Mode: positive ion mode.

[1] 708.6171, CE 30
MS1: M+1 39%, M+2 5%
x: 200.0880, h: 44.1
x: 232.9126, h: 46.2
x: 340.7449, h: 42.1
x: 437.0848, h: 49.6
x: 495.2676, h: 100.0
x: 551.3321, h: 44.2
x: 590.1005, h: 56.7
Not annotated. RT 453 s.

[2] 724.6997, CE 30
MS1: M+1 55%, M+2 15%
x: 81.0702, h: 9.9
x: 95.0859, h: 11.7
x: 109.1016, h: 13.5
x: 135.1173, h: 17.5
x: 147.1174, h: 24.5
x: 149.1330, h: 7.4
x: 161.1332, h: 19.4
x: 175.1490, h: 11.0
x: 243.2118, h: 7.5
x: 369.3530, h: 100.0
Fragments are those of a cholesteryl ester. Mass fits CE 22:1, C49H86O2, as [M+NH4]+. RT 710 s.
Peak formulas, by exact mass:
- m/z 81.0702 C6H9+
- m/z 95.0859 C7H11+
- m/z 109.1016 C8H13+
- m/z 135.1173 C10H15+
- m/z 147.1174 C11H15+
- m/z 149.1330 C11H17+
- m/z 161.1332 C12H17+
- m/z 175.1490 C13H19+
- m/z 243.2118 C18H27+
- m/z 369.3530 C27H45+

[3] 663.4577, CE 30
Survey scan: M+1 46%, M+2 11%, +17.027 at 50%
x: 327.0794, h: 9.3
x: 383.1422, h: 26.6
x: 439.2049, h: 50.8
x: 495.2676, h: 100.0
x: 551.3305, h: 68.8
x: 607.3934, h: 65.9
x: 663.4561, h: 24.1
Neutral formula C42H63O4P ([M+H]+); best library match Tris(2,4-di-tert-butylphenyl)phosphate, SMILES c1(C(C)(C)C)cc(C(C)(C)C)ccc1OP(=O)(Oc1ccc(C(C)(C)C)cc1C(C)(C)C)Oc1ccc(C(C)(C)C)cc1C(C)(C)C. RT 363 s.
Peak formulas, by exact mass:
- m/z 383.1422 C22H24O4P+
- m/z 439.2049 C26H32O4P+
- m/z 495.2676 C30H40O4P+
- m/z 551.3305 C34H48O4P+
- m/z 607.3934 C38H56O4P+
- m/z 663.4561 C42H64O4P+ (precursor)

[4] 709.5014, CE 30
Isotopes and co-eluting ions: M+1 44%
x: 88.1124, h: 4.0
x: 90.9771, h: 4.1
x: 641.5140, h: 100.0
Unassigned. RT 394 s.

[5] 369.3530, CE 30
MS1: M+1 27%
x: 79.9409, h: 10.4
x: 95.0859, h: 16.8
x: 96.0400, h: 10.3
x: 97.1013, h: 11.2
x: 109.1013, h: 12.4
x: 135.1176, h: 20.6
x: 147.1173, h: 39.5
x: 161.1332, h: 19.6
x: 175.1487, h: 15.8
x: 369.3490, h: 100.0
No annotation. RT 300 s.

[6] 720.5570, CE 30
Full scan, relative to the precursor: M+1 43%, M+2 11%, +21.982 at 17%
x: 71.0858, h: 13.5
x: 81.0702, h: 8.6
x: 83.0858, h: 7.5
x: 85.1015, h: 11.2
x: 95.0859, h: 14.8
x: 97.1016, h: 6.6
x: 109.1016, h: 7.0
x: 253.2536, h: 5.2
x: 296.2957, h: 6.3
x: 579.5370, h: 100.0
Lipid: PE 34:0 (C39H78NO8P, [M+H]+). RT 383 s.
Peak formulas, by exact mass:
- m/z 71.0858 C5H11+
- m/z 81.0702 C6H9+
- m/z 83.0858 C6H11+
- m/z 85.1015 C6H13+
- m/z 95.0859 C7H11+
- m/z 97.1016 C7H13+
- m/z 109.1016 C8H13+
- m/z 253.2536 C17H33O+
- m/z 296.2957 C19H38NO+
- m/z 579.5370 C37H71O4+

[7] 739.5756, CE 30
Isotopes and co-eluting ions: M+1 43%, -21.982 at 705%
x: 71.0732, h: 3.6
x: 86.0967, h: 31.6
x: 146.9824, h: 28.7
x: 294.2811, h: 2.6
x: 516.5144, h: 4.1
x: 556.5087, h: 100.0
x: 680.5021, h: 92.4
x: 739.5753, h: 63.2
Ion C40H81N2NaO6P+, likely [M+Na]+ of C40H81N2O6P; structure open. Estimated probability 0.98. RT 309 s.
Peak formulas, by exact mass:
- m/z 86.0967 C5H12N+
- m/z 146.9824 C2H5NaO4P+
- m/z 556.5087 C35H67NNaO2+
- m/z 680.5021 C37H72NNaO6P+
- m/z 739.5753 C40H81N2NaO6P+ (precursor)

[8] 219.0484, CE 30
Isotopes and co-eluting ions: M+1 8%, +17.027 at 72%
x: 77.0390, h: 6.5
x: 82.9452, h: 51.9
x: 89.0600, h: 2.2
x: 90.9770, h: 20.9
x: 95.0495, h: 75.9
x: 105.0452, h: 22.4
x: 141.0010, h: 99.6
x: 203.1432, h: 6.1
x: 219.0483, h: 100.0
Diphenylsulfone, O=S(=O)(c1ccccc1)c1ccccc1; C12H10O2S, [M+H]+. No standard was run. Estimated probability 0.91. RT 413 s.
Ranked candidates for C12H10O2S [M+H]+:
- Diphenylsulfone, O=S(=O)(c1ccccc1)c1ccccc1 0.91
- other 0.09
Peak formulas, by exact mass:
- m/z 77.0390 C6H5+ phenyl
- m/z 95.0495 C6H7O+
- m/z 141.0010 C6H5O2S+
- m/z 219.0483 C12H11O2S+ (precursor)

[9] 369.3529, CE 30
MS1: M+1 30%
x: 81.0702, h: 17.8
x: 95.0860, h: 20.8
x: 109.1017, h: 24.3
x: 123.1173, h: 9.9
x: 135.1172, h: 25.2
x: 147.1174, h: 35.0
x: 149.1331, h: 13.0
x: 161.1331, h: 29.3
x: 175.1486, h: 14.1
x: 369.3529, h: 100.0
Ion formula C27H45+; adduct and structure open. Estimated probability 1.00. RT 471 s.
Peak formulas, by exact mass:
- m/z 81.0702 C6H9+
- m/z 95.0860 C7H11+
- m/z 109.1017 C8H13+
- m/z 123.1173 C9H15+
- m/z 135.1172 C10H15+
- m/z 147.1174 C11H15+
- m/z 149.1331 C11H17+
- m/z 161.1331 C12H17+
- m/z 175.1486 C13H19+
- m/z 369.3529 C27H45+ (precursor)

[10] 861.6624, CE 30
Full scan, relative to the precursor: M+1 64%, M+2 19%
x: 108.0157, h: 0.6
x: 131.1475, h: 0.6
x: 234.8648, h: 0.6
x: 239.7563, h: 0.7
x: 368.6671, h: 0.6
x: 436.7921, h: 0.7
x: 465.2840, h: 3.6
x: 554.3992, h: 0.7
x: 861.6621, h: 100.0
Unknown. RT 482 s.

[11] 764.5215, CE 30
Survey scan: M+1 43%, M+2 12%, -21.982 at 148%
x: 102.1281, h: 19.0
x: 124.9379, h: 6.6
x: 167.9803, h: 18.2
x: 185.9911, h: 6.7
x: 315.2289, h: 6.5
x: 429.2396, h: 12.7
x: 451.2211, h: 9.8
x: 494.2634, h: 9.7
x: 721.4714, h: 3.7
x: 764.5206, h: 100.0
Unknown. RT 384 s.

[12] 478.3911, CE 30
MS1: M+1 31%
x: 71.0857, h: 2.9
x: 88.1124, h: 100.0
Ion formula C29H52NO4+; adduct and structure open. Estimated probability 0.92. RT 329 s.
Peak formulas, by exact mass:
- m/z 88.1124 C5H14N+

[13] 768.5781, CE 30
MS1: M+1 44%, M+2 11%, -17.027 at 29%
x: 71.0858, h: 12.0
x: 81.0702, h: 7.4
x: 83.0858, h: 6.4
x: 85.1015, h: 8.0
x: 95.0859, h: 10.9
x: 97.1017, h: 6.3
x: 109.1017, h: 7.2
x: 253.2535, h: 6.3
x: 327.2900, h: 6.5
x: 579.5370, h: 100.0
[M+NH4]+ of PG 34:0, C40H79O10P (rule-based lipid annotation). RT 334 s.
Peak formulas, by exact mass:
- m/z 71.0858 C5H11+
- m/z 81.0702 C6H9+
- m/z 83.0858 C6H11+
- m/z 85.1015 C6H13+
- m/z 95.0859 C7H11+
- m/z 97.1017 C7H13+
- m/z 109.1017 C8H13+
- m/z 253.2535 C17H33O+
- m/z 327.2900 C20H39O3+
- m/z 579.5370 C37H71O4+

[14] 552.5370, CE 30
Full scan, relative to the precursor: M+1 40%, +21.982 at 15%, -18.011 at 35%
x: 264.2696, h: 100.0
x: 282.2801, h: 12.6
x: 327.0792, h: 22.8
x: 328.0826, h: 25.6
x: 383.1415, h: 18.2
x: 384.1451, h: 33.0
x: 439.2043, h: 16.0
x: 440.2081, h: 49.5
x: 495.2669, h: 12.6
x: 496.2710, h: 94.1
Fragments are those of a ceramide. Mass fits Cer 18:1;O2/17:0, C35H69NO3, as [M+H]+. Double-bond positions are not determined. RT 364 s.
Peak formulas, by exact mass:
- m/z 264.2696 C18H34N+
- m/z 282.2801 C18H36NO+

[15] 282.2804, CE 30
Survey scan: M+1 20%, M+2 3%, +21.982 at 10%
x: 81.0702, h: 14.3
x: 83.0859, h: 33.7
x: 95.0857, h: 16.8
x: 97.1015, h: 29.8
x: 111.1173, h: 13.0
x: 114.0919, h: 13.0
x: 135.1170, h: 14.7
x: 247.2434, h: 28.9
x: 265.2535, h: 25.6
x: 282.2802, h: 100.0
Lipid FA 18:1 amide (C18H35NO, [M+H]+), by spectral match. RT 740 s.
Peak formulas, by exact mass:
- m/z 81.0702 C6H9+
- m/z 83.0859 C6H11+
- m/z 95.0857 C7H11+
- m/z 97.1015 C7H13+
- m/z 111.1173 C8H15+
- m/z 114.0919 C6H12NO+
- m/z 135.1170 C10H15+
- m/z 247.2434 C18H31+
- m/z 265.2535 C18H33O+
- m/z 282.2802 C18H36NO+ (precursor)

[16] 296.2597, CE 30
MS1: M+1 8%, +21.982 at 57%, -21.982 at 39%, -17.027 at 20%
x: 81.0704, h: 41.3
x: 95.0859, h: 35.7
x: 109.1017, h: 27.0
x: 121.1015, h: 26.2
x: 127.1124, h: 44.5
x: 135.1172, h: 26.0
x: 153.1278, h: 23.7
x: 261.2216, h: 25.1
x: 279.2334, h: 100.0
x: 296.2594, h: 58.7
Ion formula C18H34NO2+; adduct and structure open. Estimated probability 0.98. RT 493 s.
Peak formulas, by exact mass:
- m/z 81.0704 C6H9+
- m/z 95.0859 C7H11+
- m/z 109.1017 C8H13+
- m/z 121.1015 C9H13+
- m/z 127.1124 C8H15O+
- m/z 135.1172 C10H15+
- m/z 153.1278 C10H17O+
- m/z 261.2216 C18H29O+
- m/z 279.2334 C18H31O2+
- m/z 296.2594 C18H34NO2+ (precursor)

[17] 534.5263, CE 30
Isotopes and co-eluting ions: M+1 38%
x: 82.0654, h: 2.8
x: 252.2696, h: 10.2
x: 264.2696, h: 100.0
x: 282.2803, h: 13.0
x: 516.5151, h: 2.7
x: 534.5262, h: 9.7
Head-group and chain ions give ceramide: Cer 18:1;O2/17:0, C35H69NO3, [M+H-H2O]+. Double-bond positions are not determined. RT 363 s.
Peak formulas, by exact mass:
- m/z 252.2696 C17H34N+
- m/z 264.2696 C18H34N+
- m/z 282.2803 C18H36NO+
- m/z 534.5262 C35H68NO2+ (precursor)

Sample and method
Mass spectrometer: Thermo Q Exactive Plus Orbitrap
Study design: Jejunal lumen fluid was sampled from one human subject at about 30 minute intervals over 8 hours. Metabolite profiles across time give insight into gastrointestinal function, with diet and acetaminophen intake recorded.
Sample: run type: pooled QC; method: CSH, positive mode; material: Jejunum
Data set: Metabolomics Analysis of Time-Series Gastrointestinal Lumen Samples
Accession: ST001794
